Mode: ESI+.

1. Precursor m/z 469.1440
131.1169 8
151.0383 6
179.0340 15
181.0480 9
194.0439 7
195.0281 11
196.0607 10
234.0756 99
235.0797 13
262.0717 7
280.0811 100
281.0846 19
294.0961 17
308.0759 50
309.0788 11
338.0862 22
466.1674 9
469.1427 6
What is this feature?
Not annotated. Elutes at 1.9 min.

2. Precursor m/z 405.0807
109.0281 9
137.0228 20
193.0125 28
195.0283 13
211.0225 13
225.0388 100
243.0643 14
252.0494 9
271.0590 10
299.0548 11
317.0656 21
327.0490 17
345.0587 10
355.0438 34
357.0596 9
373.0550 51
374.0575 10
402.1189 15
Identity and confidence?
Ion C19H17O10+, likely [M+H]+ of C19H16O10; structure open. Estimated probability 0.92. Elutes at 2.8 min.
Fragment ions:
- 373.0550 C18H13O9+
- 357.0596 C18H13O8+
- 355.0438 C18H11O8+
- 345.0587 C17H13O8+
- 327.0490 C17H11O7+
- 299.0548 C16H11O6+
- 271.0590 C15H11O5+
- 243.0643 C14H11O4+
- 225.0388 C10H9O6+
- 211.0225 C9H7O6+
- 195.0283 C9H7O5+
- 193.0125 C9H5O5+
- 137.0228 C7H5O3+
- 109.0281 C6H5O2+

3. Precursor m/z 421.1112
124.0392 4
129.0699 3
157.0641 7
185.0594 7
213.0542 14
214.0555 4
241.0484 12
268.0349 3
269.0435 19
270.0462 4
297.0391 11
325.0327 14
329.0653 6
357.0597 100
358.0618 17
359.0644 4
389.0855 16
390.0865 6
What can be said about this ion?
Ion C20H21O10+, likely [M+H]+ of C20H20O10; structure open. Estimated probability 0.96. Elutes at 4.7 min.
Fragment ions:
- 389.0855 C19H17O9+
- 357.0597 C18H13O8+
- 329.0653 C17H13O7+
- 325.0327 C17H9O7+
- 269.0435 C15H9O5+
- 241.0484 C14H9O4+
- 213.0542 C13H9O3+
- 185.0594 C12H9O2+
- 157.0641 C11H9O+

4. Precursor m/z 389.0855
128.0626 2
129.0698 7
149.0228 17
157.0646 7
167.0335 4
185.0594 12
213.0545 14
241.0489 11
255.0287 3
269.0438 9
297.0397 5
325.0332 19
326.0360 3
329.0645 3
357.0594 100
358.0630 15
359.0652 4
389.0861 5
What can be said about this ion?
Ion formula C19H17O9+; adduct and structure open. Estimated probability 1.00. Co-elutes with scan 3, which gives this ion as a fragment: possibly formed in the source. Elutes at 4.6 min.
Fragment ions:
- 389.0861 C19H17O9+ precursor
- 357.0594 C18H13O8+
- 325.0332 C17H9O7+
- 269.0438 C15H9O5+
- 241.0489 C14H9O4+
- 213.0545 C13H9O3+
- 185.0594 C12H9O2+
- 157.0646 C11H9O+
- 149.0228 C8H5O3+
- 129.0698 C10H9+

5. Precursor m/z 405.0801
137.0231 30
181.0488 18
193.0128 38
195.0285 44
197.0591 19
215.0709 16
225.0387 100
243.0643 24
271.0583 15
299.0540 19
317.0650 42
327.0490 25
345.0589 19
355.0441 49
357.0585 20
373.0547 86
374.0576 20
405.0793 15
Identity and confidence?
Ion C19H17O10+, likely [M+H]+ of C19H16O10; structure open. Estimated probability 0.86. Elutes at 2.4 min.
Fragment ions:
- 405.0793 C19H17O10+ precursor
- 373.0547 C18H13O9+
- 357.0585 C18H13O8+
- 355.0441 C18H11O8+
- 345.0589 C17H13O8+
- 327.0490 C17H11O7+
- 317.0650 C16H13O7+
- 299.0540 C16H11O6+
- 271.0583 C15H11O5+
- 243.0643 C14H11O4+
- 225.0387 C10H9O6+
- 197.0591 C13H9O2+
- 195.0285 C9H7O5+
- 193.0128 C9H5O5+
- 181.0488 C9H9O4+
- 137.0231 C7H5O3+

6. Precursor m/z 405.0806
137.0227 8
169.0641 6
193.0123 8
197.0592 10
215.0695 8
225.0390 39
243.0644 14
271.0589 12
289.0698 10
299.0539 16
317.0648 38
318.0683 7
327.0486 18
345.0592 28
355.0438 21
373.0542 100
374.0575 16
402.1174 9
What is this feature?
Ion formula C19H17O10+; adduct and structure open. Estimated probability 0.97. Elutes at 3.0 min.
Fragment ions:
- 373.0542 C18H13O9+
- 355.0438 C18H11O8+
- 345.0592 C17H13O8+
- 327.0486 C17H11O7+
- 317.0648 C16H13O7+
- 299.0539 C16H11O6+
- 289.0698 C15H13O6+
- 271.0589 C15H11O5+
- 243.0644 C14H11O4+
- 225.0390 C10H9O6+
- 215.0695 C13H11O3+
- 197.0592 C13H9O2+
- 193.0123 C9H5O5+
- 169.0641 C12H9O+
- 137.0227 C7H5O3+

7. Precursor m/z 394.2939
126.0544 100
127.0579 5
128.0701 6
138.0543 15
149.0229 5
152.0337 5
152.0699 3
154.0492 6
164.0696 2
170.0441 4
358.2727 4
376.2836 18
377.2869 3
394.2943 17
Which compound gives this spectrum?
Ion formula C23H40NO4+; adduct and structure open. Estimated probability 0.99. Elutes at 6.1 min.
Fragment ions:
- 394.2943 C23H40NO4+ precursor
- 376.2836 C23H38NO3+
- 358.2727 C23H36NO2+
- 154.0492 C7H8NO3+
- 152.0337 C7H6NO3+
- 149.0229 C8H5O3+
- 138.0543 C7H8NO2+
- 128.0701 C6H10NO2+
- 126.0544 C6H8NO2+

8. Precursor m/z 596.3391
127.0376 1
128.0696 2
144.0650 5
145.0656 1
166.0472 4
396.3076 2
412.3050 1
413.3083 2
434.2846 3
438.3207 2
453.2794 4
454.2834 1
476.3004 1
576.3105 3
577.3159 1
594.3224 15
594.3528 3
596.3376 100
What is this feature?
No annotation. Elutes at 5.9 min.

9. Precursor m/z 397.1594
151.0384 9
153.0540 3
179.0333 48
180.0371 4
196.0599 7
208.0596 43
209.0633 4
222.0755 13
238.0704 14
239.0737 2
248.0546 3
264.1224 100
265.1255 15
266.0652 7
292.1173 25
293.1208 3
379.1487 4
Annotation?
Ion C18H25N2O8+, likely [M+H]+ of C18H24N2O8; structure open. Estimated probability 0.98. Elutes at 2.6 min.
Fragment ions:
- 292.1173 C15H18NO5+
- 266.0652 C12H12NO6+
- 264.1224 C14H18NO4+
- 238.0704 C11H12NO5+
- 222.0755 C11H12NO4+
- 208.0596 C10H10NO4+
- 196.0599 C9H10NO4+
- 179.0333 C9H7O4+
- 151.0384 C8H7O3+

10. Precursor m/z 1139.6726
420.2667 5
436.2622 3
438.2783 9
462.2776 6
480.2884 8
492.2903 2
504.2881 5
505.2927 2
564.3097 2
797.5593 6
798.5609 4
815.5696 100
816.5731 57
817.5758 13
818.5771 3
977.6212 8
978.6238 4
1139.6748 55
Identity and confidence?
Unassigned. Elutes at 5.6 min.

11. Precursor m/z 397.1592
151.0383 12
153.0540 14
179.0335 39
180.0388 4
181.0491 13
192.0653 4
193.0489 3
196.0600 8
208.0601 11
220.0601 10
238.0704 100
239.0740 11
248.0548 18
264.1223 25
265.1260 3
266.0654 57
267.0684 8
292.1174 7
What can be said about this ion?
Ion C18H25N2O8+, likely [M+H]+ of C18H24N2O8; structure open. Class: Carboxylic acids and derivatives. Estimated probability 1.00. Elutes at 2.5 min.
Fragment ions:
- 292.1174 C15H18NO5+
- 266.0654 C12H12NO6+
- 264.1223 C14H18NO4+
- 248.0548 C12H10NO5+
- 238.0704 C11H12NO5+
- 220.0601 C11H10NO4+
- 208.0601 C10H10NO4+
- 196.0600 C9H10NO4+
- 192.0653 C10H10NO3+
- 181.0491 C9H9O4+
- 179.0335 C9H7O4+
- 153.0540 C8H9O3+
- 151.0383 C8H7O3+

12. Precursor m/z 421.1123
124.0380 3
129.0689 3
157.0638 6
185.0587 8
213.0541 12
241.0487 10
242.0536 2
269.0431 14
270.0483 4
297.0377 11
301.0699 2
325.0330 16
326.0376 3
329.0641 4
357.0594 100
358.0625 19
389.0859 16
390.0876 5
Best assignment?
Ion C20H21O10+, likely [M+H]+ of C20H20O10; structure open. Estimated probability 0.97. Elutes at 4.6 min.
Fragment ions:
- 389.0859 C19H17O9+
- 357.0594 C18H13O8+
- 329.0641 C17H13O7+
- 325.0330 C17H9O7+
- 269.0431 C15H9O5+
- 241.0487 C14H9O4+
- 213.0541 C13H9O3+
- 185.0587 C12H9O2+
- 157.0638 C11H9O+

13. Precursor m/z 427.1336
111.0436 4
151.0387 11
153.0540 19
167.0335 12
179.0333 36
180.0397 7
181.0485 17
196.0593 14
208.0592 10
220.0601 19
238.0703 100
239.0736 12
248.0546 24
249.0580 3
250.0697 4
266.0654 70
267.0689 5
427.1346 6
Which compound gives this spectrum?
Unknown. Elutes at 1.7 min.

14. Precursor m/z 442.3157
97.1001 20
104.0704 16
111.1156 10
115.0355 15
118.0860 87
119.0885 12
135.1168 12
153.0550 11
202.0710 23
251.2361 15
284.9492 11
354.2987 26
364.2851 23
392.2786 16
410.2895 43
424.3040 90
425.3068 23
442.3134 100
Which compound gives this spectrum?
Ion formula C24H44NO6+; adduct and structure open. Estimated probability 0.97. Elutes at 6.0 min.
Fragment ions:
- 442.3134 C24H44NO6+ precursor
- 424.3040 C24H42NO5+
- 410.2895 C23H40NO5+
- 392.2786 C23H38NO4+
- 354.2987 C21H40NO3+
- 251.2361 C17H31O+
- 202.0710 C8H12NO5+
- 153.0550 C8H9O3+
- 135.1168 C10H15+
- 118.0860 C5H12NO2+
- 111.1156 C8H15+
- 104.0704 C4H10NO2+
- 97.1001 C7H13+

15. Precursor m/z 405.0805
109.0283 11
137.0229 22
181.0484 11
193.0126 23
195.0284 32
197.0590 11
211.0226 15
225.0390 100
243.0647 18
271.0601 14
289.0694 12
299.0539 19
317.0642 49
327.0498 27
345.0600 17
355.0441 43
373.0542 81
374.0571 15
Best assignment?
Ion C19H17O10+, likely [M+H]+ of C19H16O10; structure open. Estimated probability 0.86. Elutes at 2.3 min.
Fragment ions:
- 373.0542 C18H13O9+
- 355.0441 C18H11O8+
- 345.0600 C17H13O8+
- 327.0498 C17H11O7+
- 317.0642 C16H13O7+
- 299.0539 C16H11O6+
- 289.0694 C15H13O6+
- 271.0601 C15H11O5+
- 243.0647 C14H11O4+
- 225.0390 C10H9O6+
- 211.0226 C9H7O6+
- 197.0590 C13H9O2+
- 195.0284 C9H7O5+
- 193.0126 C9H5O5+
- 181.0484 C9H9O4+
- 137.0229 C7H5O3+
- 109.0283 C6H5O2+

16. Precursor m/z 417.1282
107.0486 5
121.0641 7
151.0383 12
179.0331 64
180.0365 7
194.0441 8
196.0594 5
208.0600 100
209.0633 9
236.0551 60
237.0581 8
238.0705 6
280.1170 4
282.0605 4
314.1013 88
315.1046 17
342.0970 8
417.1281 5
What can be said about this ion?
Ion C20H21N2O8+, likely [M+H]+ of C20H20N2O8; structure open. Estimated probability 0.96. Elutes at 2.0 min.
Fragment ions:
- 417.1281 C20H21N2O8+ precursor
- 342.0970 C18H16NO6+
- 314.1013 C17H16NO5+
- 282.0605 C12H12NO7+
- 280.1170 C14H18NO5+
- 238.0705 C11H12NO5+
- 236.0551 C11H10NO5+
- 208.0600 C10H10NO4+
- 196.0594 C9H10NO4+
- 194.0441 C9H8NO4+
- 179.0331 C9H7O4+
- 151.0383 C8H7O3+
- 121.0641 C8H9O+
- 107.0486 C7H7O+

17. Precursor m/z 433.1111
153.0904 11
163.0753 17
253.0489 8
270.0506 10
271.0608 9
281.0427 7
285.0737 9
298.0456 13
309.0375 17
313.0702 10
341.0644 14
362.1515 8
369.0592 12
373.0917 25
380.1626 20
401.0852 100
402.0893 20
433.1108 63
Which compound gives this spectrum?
Ion formula C21H21O10+; adduct and structure open. Estimated probability 1.00. Elutes at 3.7 min.
Fragment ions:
- 433.1108 C21H21O10+ precursor
- 401.0852 C20H17O9+
- 373.0917 C19H17O8+
- 369.0592 C19H13O8+
- 341.0644 C18H13O7+
- 313.0702 C17H13O6+
- 298.0456 C16H10O6+•
- 281.0427 C16H9O5+
- 253.0489 C15H9O4+
- 163.0753 C10H11O2+
- 153.0904 C9H13O2+

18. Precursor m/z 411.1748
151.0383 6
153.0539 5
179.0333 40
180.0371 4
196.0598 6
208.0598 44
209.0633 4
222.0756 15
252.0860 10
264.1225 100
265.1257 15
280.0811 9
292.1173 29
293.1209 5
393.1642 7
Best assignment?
Ion C19H27N2O8+, likely [M+H]+ of C19H26N2O8; structure open. Estimated probability 0.98. Elutes at 2.7 min.
Fragment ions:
- 393.1642 C19H25N2O7+
- 292.1173 C15H18NO5+
- 280.0811 C13H14NO6+
- 264.1225 C14H18NO4+
- 252.0860 C12H14NO5+
- 222.0756 C11H12NO4+
- 208.0598 C10H10NO4+
- 196.0598 C9H10NO4+
- 179.0333 C9H7O4+
- 153.0539 C8H9O3+
- 151.0383 C8H7O3+

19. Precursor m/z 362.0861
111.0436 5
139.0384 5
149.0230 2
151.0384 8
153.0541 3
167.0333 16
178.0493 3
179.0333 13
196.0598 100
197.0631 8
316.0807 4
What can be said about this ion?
Ion formula C17H16NO8+; adduct and structure open. Estimated probability 0.99. Elutes at 1.8 min.
Fragment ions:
- 316.0807 C16H14NO6+
- 196.0598 C9H10NO4+
- 179.0333 C9H7O4+
- 167.0333 C8H7O4+
- 151.0384 C8H7O3+
- 139.0384 C7H7O3+
- 111.0436 C6H7O2+

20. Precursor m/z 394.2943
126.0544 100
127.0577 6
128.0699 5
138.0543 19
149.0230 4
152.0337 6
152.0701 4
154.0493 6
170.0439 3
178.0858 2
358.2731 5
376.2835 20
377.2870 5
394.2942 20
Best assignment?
Ion formula C23H40NO4+; adduct and structure open. Estimated probability 0.99. Elutes at 6.1 min.
Fragment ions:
- 394.2942 C23H40NO4+ precursor
- 376.2835 C23H38NO3+
- 358.2731 C23H36NO2+
- 154.0493 C7H8NO3+
- 152.0701 C8H10NO2+
- 152.0337 C7H6NO3+
- 138.0543 C7H8NO2+
- 128.0699 C6H10NO2+
- 126.0544 C6H8NO2+

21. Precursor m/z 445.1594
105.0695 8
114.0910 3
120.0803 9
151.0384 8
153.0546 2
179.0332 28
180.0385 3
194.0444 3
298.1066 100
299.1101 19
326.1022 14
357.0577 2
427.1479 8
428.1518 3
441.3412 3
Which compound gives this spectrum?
Ion C22H25N2O8+, likely [M+H]+ of C22H24N2O8; structure open. Estimated probability 0.97. Elutes at 2.9 min.
Fragment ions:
- 427.1479 C22H23N2O7+
- 326.1022 C18H16NO5+
- 298.1066 C17H16NO4+
- 179.0332 C9H7O4+
- 151.0384 C8H7O3+
- 120.0803 C8H10N+
- 105.0695 C8H9+

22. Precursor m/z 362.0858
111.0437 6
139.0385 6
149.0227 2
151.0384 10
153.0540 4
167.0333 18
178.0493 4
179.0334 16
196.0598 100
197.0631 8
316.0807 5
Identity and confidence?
Ion formula C17H16NO8+; adduct and structure open. Estimated probability 0.99. Elutes at 1.7 min.
Fragment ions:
- 316.0807 C16H14NO6+
- 196.0598 C9H10NO4+
- 179.0334 C9H7O4+
- 167.0333 C8H7O4+
- 151.0384 C8H7O3+
- 139.0385 C7H7O3+
- 111.0437 C6H7O2+

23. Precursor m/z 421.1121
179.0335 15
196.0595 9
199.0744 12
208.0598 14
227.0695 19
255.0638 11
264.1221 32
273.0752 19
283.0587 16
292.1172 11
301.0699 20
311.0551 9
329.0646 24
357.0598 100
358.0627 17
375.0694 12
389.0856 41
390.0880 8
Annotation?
Ion C20H21O10+, likely [M+H]+ of C20H20O10; structure open. Estimated probability 0.96. Elutes at 3.5 min.
Fragment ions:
- 389.0856 C19H17O9+
- 375.0694 C18H15O9+
- 357.0598 C18H13O8+
- 329.0646 C17H13O7+
- 301.0699 C16H13O6+
- 283.0587 C16H11O5+
- 273.0752 C15H13O5+
- 255.0638 C15H11O4+
- 227.0695 C14H11O3+
- 199.0744 C13H11O2+
- 179.0335 C9H7O4+

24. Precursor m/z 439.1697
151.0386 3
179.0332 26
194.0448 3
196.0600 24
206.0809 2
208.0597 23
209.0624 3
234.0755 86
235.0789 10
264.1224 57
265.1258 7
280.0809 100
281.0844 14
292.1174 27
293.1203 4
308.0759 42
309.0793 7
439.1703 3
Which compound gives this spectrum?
Ion C20H27N2O9+, likely [M+H]+ of C20H26N2O9; structure open. Class: Carboxylic acids and derivatives. Estimated probability 0.93. Elutes at 2.7 min.
Fragment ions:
- 439.1703 C20H27N2O9+ precursor
- 308.0759 C14H14NO7+
- 292.1174 C15H18NO5+
- 280.0809 C13H14NO6+
- 264.1224 C14H18NO4+
- 234.0755 C12H12NO4+
- 208.0597 C10H10NO4+
- 196.0600 C9H10NO4+
- 179.0332 C9H7O4+

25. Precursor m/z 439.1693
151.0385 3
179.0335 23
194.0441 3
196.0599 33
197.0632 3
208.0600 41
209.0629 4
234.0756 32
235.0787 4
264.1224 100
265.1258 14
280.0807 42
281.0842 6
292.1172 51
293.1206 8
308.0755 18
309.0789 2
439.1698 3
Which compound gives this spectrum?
Ion C20H27N2O9+, likely [M+H]+ of C20H26N2O9; structure open. Estimated probability 0.93. Elutes at 2.6 min.
Fragment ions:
- 439.1698 C20H27N2O9+ precursor
- 308.0755 C14H14NO7+
- 292.1172 C15H18NO5+
- 280.0807 C13H14NO6+
- 264.1224 C14H18NO4+
- 234.0756 C12H12NO4+
- 208.0600 C10H10NO4+
- 196.0599 C9H10NO4+
- 179.0335 C9H7O4+

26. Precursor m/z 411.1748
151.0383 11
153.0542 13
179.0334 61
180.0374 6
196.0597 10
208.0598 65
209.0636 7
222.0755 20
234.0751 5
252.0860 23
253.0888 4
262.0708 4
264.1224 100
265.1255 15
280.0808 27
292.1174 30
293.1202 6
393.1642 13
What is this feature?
Ion C19H27N2O8+, likely [M+H]+ of C19H26N2O8; structure open. Class: Carboxylic acids and derivatives. Estimated probability 0.99. Elutes at 2.7 min.
Fragment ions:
- 393.1642 C19H25N2O7+
- 292.1174 C15H18NO5+
- 280.0808 C13H14NO6+
- 264.1224 C14H18NO4+
- 252.0860 C12H14NO5+
- 234.0751 C12H12NO4+
- 222.0755 C11H12NO4+
- 208.0598 C10H10NO4+
- 196.0597 C9H10NO4+
- 179.0334 C9H7O4+
- 153.0542 C8H9O3+
- 151.0383 C8H7O3+

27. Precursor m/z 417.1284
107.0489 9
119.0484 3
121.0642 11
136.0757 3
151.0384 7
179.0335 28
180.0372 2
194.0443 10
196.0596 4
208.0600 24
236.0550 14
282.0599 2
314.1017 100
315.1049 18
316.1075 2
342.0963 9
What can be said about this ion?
Ion C20H21N2O8+, likely [M+H]+ of C20H20N2O8; structure open. Estimated probability 0.96. Elutes at 2.0 min.
Fragment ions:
- 342.0963 C18H16NO6+
- 314.1017 C17H16NO5+
- 236.0550 C11H10NO5+
- 208.0600 C10H10NO4+
- 196.0596 C9H10NO4+
- 194.0443 C9H8NO4+
- 179.0335 C9H7O4+
- 151.0384 C8H7O3+
- 121.0642 C8H9O+
- 107.0489 C7H7O+

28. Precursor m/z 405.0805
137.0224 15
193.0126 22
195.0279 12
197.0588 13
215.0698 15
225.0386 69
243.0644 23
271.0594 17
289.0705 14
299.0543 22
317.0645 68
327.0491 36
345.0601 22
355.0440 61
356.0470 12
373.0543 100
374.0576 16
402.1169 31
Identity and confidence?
Ion C19H17O10+, likely [M+H]+ of C19H16O10; structure open. Estimated probability 0.87. Elutes at 3.0 min.
Fragment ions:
- 373.0543 C18H13O9+
- 355.0440 C18H11O8+
- 345.0601 C17H13O8+
- 327.0491 C17H11O7+
- 317.0645 C16H13O7+
- 299.0543 C16H11O6+
- 289.0705 C15H13O6+
- 271.0594 C15H11O5+
- 243.0644 C14H11O4+
- 225.0386 C10H9O6+
- 215.0698 C13H11O3+
- 197.0588 C13H9O2+
- 195.0279 C9H7O5+
- 193.0126 C9H5O5+
- 137.0224 C7H5O3+

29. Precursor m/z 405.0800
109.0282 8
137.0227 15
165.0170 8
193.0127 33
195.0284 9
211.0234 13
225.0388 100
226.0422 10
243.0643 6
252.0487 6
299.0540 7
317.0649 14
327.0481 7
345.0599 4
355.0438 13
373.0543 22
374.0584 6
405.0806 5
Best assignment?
Ion C19H17O10+, likely [M+H]+ of C19H16O10; structure open. Estimated probability 0.93. Elutes at 2.8 min.
Fragment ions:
- 405.0806 C19H17O10+ precursor
- 373.0543 C18H13O9+
- 355.0438 C18H11O8+
- 345.0599 C17H13O8+
- 327.0481 C17H11O7+
- 317.0649 C16H13O7+
- 299.0540 C16H11O6+
- 243.0643 C14H11O4+
- 225.0388 C10H9O6+
- 211.0234 C9H7O6+
- 195.0284 C9H7O5+
- 193.0127 C9H5O5+
- 165.0170 C8H5O4+
- 137.0227 C7H5O3+
- 109.0282 C6H5O2+

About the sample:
Source given for the study: culture-fungus
MS platform: maXis
Method: maXis QTOF LC-MS
Material: fungal culture extract on rice medium
Medium: rice
Data set: Deep Sea Marine Fungus VLC Fractions
Keywords: Fungus, Marine, Solid media, Extracts
Repository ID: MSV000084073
